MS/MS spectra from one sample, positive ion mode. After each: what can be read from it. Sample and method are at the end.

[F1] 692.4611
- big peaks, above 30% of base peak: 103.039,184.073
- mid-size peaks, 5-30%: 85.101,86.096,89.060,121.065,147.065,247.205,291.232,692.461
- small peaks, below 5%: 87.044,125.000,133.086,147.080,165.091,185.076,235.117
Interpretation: Level 4: C39H67NO7P+. Retention 6.3 min.
Annotated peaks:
- 85.101 C6H13+
- 86.096 C5H12N+
- 87.044 C4H7O2+
- 103.039 C4H7O3+
- 121.065 C8H9O+
- 125.000 C2H6O4P+
- 147.065 C6H11O4+
- 165.091 C10H13O2+
- 247.205 C17H27O+
- 291.232 C19H31O2+
- 692.461 C39H67NO7P+ (precursor)

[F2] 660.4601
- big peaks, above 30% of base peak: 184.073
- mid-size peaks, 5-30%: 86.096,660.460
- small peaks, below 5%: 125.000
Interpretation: Ion formula C35H67NO8P+; adduct and structure open. Class: Glycerophospholipids. Retention 6.8 min.
Annotated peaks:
- 86.096 C5H12N+
- 125.000 C2H6O4P+
- 660.460 C35H67NO8P+ (precursor)

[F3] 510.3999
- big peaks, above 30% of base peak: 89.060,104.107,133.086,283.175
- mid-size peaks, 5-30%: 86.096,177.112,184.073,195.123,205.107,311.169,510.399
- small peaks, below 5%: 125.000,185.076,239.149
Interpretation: Ion formula C26H56NO8+; adduct and structure open. Retention 7.0 min.
Annotated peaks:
- 89.060 C4H9O2+
- 133.086 C6H13O3+
- 177.112 C8H17O4+
- 195.123 C8H19O5+
- 205.107 C9H17O5+
- 239.149 C10H23O6+
- 283.175 C12H27O7+
- 311.169 C13H27O8+
- 510.399 C26H56NO8+ (precursor)

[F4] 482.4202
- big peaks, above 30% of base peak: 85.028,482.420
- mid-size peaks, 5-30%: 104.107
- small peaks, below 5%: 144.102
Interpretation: CAR 22:1, C29H55NO4, [M+H]+; acylcarnitine by its class-specific fragments. The chain is known only by its carbons and double bonds. Retention 7.3 min.
Annotated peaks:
- 85.028 C4H5O2+
- 104.107 C5H14NO+
- 482.420 C29H56NO4+ (precursor)

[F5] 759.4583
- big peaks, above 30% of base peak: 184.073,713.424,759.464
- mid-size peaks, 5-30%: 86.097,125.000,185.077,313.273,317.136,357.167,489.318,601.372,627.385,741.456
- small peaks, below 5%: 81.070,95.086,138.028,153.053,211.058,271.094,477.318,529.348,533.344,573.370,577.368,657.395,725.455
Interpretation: Not annotated. Retention 7.7 min.

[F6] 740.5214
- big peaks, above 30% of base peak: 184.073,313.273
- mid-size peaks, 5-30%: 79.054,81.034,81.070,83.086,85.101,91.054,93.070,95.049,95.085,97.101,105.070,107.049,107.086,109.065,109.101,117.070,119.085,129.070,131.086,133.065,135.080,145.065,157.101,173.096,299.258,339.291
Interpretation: Tentative composition C41H75NO8P+. Retention 8.0 min.
Annotated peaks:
- 79.054 C6H7+
- 81.034 C5H5O+
- 81.070 C6H9+
- 83.086 C6H11+
- 85.101 C6H13+
- 91.054 C7H7+
- 93.070 C7H9+
- 95.049 C6H7O+
- 95.085 C7H11+
- 97.101 C7H13+
- 105.070 C8H9+
- 107.049 C7H7O+
- 107.086 C8H11+
- 109.065 C7H9O+
- 109.101 C8H13+
- 117.070 C9H9+
- 119.085 C9H11+
- 129.070 C10H9+
- 131.086 C10H11+
- 133.065 C9H9O+
- 135.080 C9H11O+
- 145.065 C10H9O+
- 157.101 C12H13+
- 173.096 C12H13O+
- 299.258 C18H35O3+
- 313.273 C19H37O3+
- 339.291 C21H39O3+

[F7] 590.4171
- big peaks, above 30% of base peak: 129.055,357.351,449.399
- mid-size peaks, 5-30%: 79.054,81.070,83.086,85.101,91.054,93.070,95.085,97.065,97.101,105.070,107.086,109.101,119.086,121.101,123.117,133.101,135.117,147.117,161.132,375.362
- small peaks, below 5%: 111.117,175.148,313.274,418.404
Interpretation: Ion formula C31H61NO7P+; adduct and structure open. Class: Glycerophospholipids. Retention 8.1 min.
Annotated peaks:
- 79.054 C6H7+
- 81.070 C6H9+
- 83.086 C6H11+
- 85.101 C6H13+
- 91.054 C7H7+
- 93.070 C7H9+
- 95.085 C7H11+
- 97.065 C6H9O+
- 97.101 C7H13+
- 105.070 C8H9+
- 107.086 C8H11+
- 109.101 C8H13+
- 111.117 C8H15+
- 119.086 C9H11+
- 121.101 C9H13+
- 123.117 C9H15+
- 129.055 C6H9O3+
- 133.101 C10H13+
- 135.117 C10H15+
- 147.117 C11H15+
- 161.132 C12H17+
- 357.351 C26H45+
- 375.362 C26H47O+
- 418.404 C28H52NO+
- 449.399 C29H53O3+

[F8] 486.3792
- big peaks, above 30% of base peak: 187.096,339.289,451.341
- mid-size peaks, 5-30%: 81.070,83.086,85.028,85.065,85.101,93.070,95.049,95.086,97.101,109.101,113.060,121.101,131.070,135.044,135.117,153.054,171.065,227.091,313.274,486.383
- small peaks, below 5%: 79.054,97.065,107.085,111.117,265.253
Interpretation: Tentative composition C27H52NO6+. Retention 8.1 min.
Annotated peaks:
- 81.070 C6H9+
- 83.086 C6H11+
- 85.028 C4H5O2+
- 85.065 C5H9O+
- 85.101 C6H13+
- 93.070 C7H9+
- 95.049 C6H7O+
- 95.086 C7H11+
- 97.065 C6H9O+
- 97.101 C7H13+
- 109.101 C8H13+
- 111.117 C8H15+
- 113.060 C6H9O2+
- 121.101 C9H13+
- 131.070 C6H11O3+
- 135.044 C8H7O2+
- 135.117 C10H15+
- 153.054 C8H9O3+
- 171.065 C8H11O4+
- 187.096 C9H15O4+
- 227.091 C11H15O5+
- 265.253 C18H33O+
- 313.274 C19H37O3+
- 339.289 C21H39O3+
- 451.341 C27H47O5+ loss of H2O + NH3
- 486.383 C27H52NO6+ (precursor)

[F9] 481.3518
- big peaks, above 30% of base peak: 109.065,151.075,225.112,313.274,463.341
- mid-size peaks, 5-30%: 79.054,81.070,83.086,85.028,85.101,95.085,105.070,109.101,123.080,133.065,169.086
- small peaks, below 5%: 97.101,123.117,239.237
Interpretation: Tentative composition C28H49O6+. Retention 8.2 min.
Annotated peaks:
- 79.054 C6H7+
- 81.070 C6H9+
- 83.086 C6H11+
- 85.028 C4H5O2+
- 85.101 C6H13+
- 95.085 C7H11+
- 97.101 C7H13+
- 105.070 C8H9+
- 109.065 C7H9O+
- 109.101 C8H13+
- 123.080 C8H11O+
- 133.065 C9H9O+
- 151.075 C9H11O2+
- 169.086 C9H13O3+
- 225.112 C12H17O4+
- 313.274 C19H37O3+
- 463.341 C28H47O5+ loss of H2O

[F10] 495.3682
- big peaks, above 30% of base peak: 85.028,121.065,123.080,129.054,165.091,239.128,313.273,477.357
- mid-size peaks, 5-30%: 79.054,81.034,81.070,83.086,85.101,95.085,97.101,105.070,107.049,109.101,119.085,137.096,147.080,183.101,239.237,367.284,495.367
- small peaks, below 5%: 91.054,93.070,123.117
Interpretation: Tentative composition C29H51O6+. Retention 8.5 min.
Annotated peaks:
- 79.054 C6H7+
- 81.034 C5H5O+
- 81.070 C6H9+
- 83.086 C6H11+
- 85.028 C4H5O2+
- 85.101 C6H13+
- 91.054 C7H7+
- 93.070 C7H9+
- 95.085 C7H11+
- 97.101 C7H13+
- 105.070 C8H9+
- 107.049 C7H7O+
- 109.101 C8H13+
- 119.085 C9H11+
- 121.065 C8H9O+
- 123.080 C8H11O+
- 123.117 C9H15+
- 129.054 C6H9O3+
- 137.096 C9H13O+
- 147.080 C10H11O+
- 165.091 C10H13O2+
- 183.101 C10H15O3+
- 239.128 C13H19O4+
- 239.237 C16H31O+
- 313.273 C19H37O3+
- 367.284 C22H39O4+
- 477.357 C29H49O5+ loss of H2O
- 495.367 C29H51O6+ (precursor)

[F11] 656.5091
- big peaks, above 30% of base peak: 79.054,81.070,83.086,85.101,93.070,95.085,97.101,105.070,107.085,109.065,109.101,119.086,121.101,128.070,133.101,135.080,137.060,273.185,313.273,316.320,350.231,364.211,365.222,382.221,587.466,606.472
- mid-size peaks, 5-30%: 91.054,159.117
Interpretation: Ion formula C37H70NO8+; adduct and structure open. Retention 8.8 min.
Annotated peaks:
- 79.054 C6H7+
- 81.070 C6H9+
- 83.086 C6H11+
- 85.101 C6H13+
- 91.054 C7H7+
- 93.070 C7H9+
- 95.085 C7H11+
- 97.101 C7H13+
- 105.070 C8H9+
- 107.085 C8H11+
- 109.065 C7H9O+
- 109.101 C8H13+
- 119.086 C9H11+
- 121.101 C9H13+
- 133.101 C10H13+
- 135.080 C9H11O+
- 137.060 C8H9O2+
- 159.117 C12H15+
- 273.185 C18H25O2+
- 313.273 C19H37O3+
- 316.320 C19H42NO2+
- 350.231 C20H32NO4+
- 606.472 C36H64NO6+ loss of CH6O2

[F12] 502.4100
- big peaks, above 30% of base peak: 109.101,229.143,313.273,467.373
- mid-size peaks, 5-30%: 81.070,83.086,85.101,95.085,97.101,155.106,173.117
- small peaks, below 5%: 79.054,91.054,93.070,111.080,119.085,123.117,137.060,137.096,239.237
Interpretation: Tentative composition C28H56NO6+. Retention 8.9 min.
Annotated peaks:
- 81.070 C6H9+
- 83.086 C6H11+
- 85.101 C6H13+
- 95.085 C7H11+
- 97.101 C7H13+
- 109.101 C8H13+
- 119.085 C9H11+
- 155.106 C9H15O2+
- 173.117 C9H17O3+
- 229.143 C12H21O4+
- 239.237 C16H31O+
- 313.273 C19H37O3+
- 467.373 C28H51O5+ loss of H2O + NH3

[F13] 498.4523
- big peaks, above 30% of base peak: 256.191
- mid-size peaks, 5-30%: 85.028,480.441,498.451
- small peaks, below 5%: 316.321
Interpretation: Tentative composition C30H60NO4+. Retention 8.9 min.
Annotated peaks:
- 85.028 C4H5O2+
- 256.191 C14H26NO3+
- 316.321 C19H42NO2+
- 480.441 C30H58NO3+ loss of H2O
- 498.451 C30H60NO4+ (precursor)

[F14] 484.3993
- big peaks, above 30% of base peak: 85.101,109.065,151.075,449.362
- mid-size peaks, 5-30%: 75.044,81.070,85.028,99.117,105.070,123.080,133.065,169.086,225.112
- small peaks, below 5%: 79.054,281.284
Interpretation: Likely formula C28H50O5 ([M+NH4]+, ion C28H54NO5+). Retention 8.9 min.
Annotated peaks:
- 75.044 C3H7O2+
- 79.054 C6H7+
- 81.070 C6H9+
- 85.028 C4H5O2+
- 85.101 C6H13+
- 99.117 C7H15+
- 105.070 C8H9+
- 109.065 C7H9O+
- 123.080 C8H11O+
- 133.065 C9H9O+
- 151.075 C9H11O2+
- 169.086 C9H13O3+
- 225.112 C12H17O4+
- 449.362 C28H49O4+ loss of H2O + NH3

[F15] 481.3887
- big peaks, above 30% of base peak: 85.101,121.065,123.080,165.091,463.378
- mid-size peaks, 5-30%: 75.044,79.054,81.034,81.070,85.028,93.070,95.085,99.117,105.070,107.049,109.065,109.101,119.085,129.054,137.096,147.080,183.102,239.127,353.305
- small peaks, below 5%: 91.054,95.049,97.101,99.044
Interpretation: Level 4: C29H53O5+. Retention 9.2 min.
Annotated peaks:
- 75.044 C3H7O2+
- 79.054 C6H7+
- 81.034 C5H5O+
- 81.070 C6H9+
- 85.028 C4H5O2+
- 85.101 C6H13+
- 91.054 C7H7+
- 93.070 C7H9+
- 95.049 C6H7O+
- 95.085 C7H11+
- 97.101 C7H13+
- 99.044 C5H7O2+
- 99.117 C7H15+
- 105.070 C8H9+
- 107.049 C7H7O+
- 109.065 C7H9O+
- 109.101 C8H13+
- 119.085 C9H11+
- 121.065 C8H9O+
- 123.080 C8H11O+
- 129.054 C6H9O3+
- 137.096 C9H13O+
- 147.080 C10H11O+
- 165.091 C10H13O2+
- 183.102 C10H15O3+
- 239.127 C13H19O4+
- 353.305 C22H41O3+
- 463.378 C29H51O4+ loss of H2O

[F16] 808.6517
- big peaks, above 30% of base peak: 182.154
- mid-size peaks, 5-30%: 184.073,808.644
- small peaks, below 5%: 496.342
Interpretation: Not annotated. Retention 9.3 min.

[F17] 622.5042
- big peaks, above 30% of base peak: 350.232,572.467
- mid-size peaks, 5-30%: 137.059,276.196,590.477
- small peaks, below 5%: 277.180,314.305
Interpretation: Ion formula C37H68NO6+; adduct and structure open. Retention 9.3 min.
Annotated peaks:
- 137.059 C8H9O2+
- 276.196 C17H26NO2+
- 314.305 C19H40NO2+
- 350.232 C20H32NO4+
- 572.467 C36H62NO4+ loss of CH6O2
- 590.477 C36H64NO5+ loss of CH4O

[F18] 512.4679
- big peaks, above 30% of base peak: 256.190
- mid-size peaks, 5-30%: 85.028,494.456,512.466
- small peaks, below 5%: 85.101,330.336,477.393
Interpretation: Tentative composition C31H62NO4+. Retention 9.3 min.
Annotated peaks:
- 85.028 C4H5O2+
- 256.190 C14H26NO3+
- 330.336 C20H44NO2+
- 494.456 C31H60NO3+ loss of H2O
- 512.466 C31H62NO4+ (precursor)

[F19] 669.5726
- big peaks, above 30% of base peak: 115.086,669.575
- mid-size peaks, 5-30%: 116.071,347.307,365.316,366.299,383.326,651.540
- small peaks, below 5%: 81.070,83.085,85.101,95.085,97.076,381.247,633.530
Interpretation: Likely formula C39H76N2O6 ([M+H]+, ion C39H77N2O6+). Retention 9.5 min.
Possible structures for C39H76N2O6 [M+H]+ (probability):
- CCCCCCCCCCCCCCCC(CC(=O)NC(CCCN)C(=O)O)OC(=O)CC(O)CCCCCCCCCCCCC (in silico): 0.06
- CC(C)CCCCCCCCCCCC(O)CC(=O)OC(CCCCCCCCCCCC(C)C)CC(=O)NC(CCCN)C(=O)O (in silico): 0.04
- none of these: 0.90
Annotated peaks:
- 115.086 C5H11N2O+
- 116.071 C5H10NO2+
- 347.307 C22H39N2O+
- 365.316 C22H41N2O2+
- 366.299 C22H40NO3+
- 383.326 C22H43N2O3+
- 669.575 C39H77N2O6+ (precursor)

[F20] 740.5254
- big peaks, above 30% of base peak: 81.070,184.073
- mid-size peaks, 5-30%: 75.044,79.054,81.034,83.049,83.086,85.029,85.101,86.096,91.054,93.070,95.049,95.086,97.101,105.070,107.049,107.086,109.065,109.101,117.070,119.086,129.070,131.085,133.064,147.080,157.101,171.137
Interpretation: Precursor ion composition C41H75NO8P+; no structure assigned. Retention 9.5 min.
Annotated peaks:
- 75.044 C3H7O2+
- 79.054 C6H7+
- 81.034 C5H5O+
- 81.070 C6H9+
- 83.049 C5H7O+
- 83.086 C6H11+
- 85.029 C4H5O2+
- 85.101 C6H13+
- 86.096 C5H12N+
- 91.054 C7H7+
- 93.070 C7H9+
- 95.049 C6H7O+
- 95.086 C7H11+
- 97.101 C7H13+
- 105.070 C8H9+
- 107.049 C7H7O+
- 107.086 C8H11+
- 109.065 C7H9O+
- 109.101 C8H13+
- 117.070 C9H9+
- 119.086 C9H11+
- 129.070 C10H9+
- 131.085 C10H11+
- 133.064 C9H9O+
- 147.080 C10H11O+
- 157.101 C12H13+
- 171.137 C10H19O2+

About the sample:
Source: Tunicata
MS platform: 6545 Q-TOF LC/MS
Preparation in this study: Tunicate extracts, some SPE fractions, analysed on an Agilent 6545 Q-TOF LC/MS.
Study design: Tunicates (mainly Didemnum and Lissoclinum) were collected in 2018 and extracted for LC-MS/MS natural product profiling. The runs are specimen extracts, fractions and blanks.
Method: Agilent 6545 Q-TOF LC/MS
Material: tunicate
Dataset: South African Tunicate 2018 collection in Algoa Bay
